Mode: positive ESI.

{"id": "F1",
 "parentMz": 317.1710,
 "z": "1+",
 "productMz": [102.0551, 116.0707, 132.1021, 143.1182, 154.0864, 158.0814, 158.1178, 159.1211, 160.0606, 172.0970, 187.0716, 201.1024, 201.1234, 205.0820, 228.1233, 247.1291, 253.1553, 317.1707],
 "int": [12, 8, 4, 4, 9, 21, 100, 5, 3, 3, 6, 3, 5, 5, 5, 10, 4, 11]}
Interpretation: Main product ions: 247.1291 C10H19N2O5+, 158.1178 C8H16NO2+, 158.0814 C7H12NO3+, 102.0551 C4H8NO2+. C14H25N2O6+; most likely C14H24N2O6 as [M+H]+. No structure assigned. Eluted at 0.9 min.

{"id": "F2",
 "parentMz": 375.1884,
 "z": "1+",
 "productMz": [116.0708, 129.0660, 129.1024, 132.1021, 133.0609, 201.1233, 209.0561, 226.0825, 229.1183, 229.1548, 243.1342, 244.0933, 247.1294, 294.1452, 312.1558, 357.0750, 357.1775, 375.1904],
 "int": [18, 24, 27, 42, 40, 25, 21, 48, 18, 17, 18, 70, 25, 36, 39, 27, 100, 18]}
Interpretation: Fragments: 357.1775 C15H25N4O6+, 244.0933 C9H14N3O5+, 226.0825 C9H12N3O4+. C15H27N4O7+; most likely C15H26N4O7 as [M+H]+. No structure assigned. Eluted at 0.9 min.

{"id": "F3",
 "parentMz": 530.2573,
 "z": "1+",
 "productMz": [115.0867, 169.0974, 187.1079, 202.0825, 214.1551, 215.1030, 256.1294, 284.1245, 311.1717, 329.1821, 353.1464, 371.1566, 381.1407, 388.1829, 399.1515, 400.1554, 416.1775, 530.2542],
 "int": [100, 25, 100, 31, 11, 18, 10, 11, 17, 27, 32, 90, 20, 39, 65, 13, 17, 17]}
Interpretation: Fragment formulas: 371.1566 C15H23N4O7+, 187.1079 C8H15N2O3+, 115.0867 C5H11N2O+. C21H36N7O9+; most likely C21H35N7O9 as [M+H]+. No structure assigned. Class: Polypeptides. Eluted at 0.9 min.

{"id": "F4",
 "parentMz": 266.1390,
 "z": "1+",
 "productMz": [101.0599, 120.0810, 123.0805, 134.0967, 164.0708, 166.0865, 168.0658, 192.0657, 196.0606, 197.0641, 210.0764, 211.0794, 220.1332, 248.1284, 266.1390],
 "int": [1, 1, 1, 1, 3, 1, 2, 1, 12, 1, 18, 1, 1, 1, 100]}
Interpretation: Fragment formulas: 210.0764 C10H12NO4+, 196.0606 C9H10NO4+, 168.0658 C8H10NO3+, 164.0708 C9H10NO2+. Ion formula C14H20NO4+; adduct and structure open. Eluted at 0.8 min.

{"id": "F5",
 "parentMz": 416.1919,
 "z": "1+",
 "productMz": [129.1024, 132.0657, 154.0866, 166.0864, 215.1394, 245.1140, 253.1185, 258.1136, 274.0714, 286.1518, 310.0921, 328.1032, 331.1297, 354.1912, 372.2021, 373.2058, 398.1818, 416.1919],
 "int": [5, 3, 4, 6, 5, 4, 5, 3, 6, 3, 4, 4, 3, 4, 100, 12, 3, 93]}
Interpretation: Not annotated. Eluted at 0.8 min.

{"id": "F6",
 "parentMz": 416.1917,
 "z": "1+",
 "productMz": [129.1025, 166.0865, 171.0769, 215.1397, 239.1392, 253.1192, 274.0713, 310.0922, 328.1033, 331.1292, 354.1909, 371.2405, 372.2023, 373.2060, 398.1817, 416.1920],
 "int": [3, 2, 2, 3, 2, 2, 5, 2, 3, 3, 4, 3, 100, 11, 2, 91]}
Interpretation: No annotation. Eluted at 0.9 min.

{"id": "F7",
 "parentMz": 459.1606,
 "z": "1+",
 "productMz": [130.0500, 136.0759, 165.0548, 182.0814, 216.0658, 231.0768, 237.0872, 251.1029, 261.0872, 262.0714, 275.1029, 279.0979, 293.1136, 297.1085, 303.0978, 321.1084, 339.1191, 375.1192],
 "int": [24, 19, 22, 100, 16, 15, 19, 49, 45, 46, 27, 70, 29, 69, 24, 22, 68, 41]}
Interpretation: Assigned ions: 279.0979 C13H15N2O5+, 182.0814 C9H12NO3+. C19H27N2O11+; most likely C19H26N2O11 as [M+H]+. No structure assigned. Class: Carboxylic acids and derivatives. Eluted at 0.8 min.

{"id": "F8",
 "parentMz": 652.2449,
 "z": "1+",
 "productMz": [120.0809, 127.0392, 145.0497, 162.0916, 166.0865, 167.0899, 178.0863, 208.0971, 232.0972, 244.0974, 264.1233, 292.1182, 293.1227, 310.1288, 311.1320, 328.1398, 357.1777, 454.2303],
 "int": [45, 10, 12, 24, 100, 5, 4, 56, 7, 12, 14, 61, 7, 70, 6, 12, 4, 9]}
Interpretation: Main product ions: 310.1288 C15H20NO6+, 292.1182 C15H18NO5+, 208.0971 C11H14NO3+, 166.0865 C9H12NO2+. Ion formula C27H42NO17+; adduct and structure open. Eluted at 0.9 min.

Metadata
Source: Lysinibacillus sp. BK089
Acquired on: Q Exactive
Strain: Lysinibacillus sp. BK089
Medium: R2A
Extract: methanol-water (1:1)
Material: culture supernatant
Method: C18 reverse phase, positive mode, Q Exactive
Dataset: Populus trees 153 microbial isolates
MassIVE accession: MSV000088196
